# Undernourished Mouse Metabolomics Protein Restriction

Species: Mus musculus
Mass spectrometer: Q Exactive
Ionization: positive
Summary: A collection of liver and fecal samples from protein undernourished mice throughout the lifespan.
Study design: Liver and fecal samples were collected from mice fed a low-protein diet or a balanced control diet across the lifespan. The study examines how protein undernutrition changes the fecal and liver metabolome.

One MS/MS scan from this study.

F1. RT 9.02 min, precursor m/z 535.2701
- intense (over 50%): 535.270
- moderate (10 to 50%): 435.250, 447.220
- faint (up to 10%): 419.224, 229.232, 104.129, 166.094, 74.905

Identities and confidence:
F1 (535.2701): Not annotated.
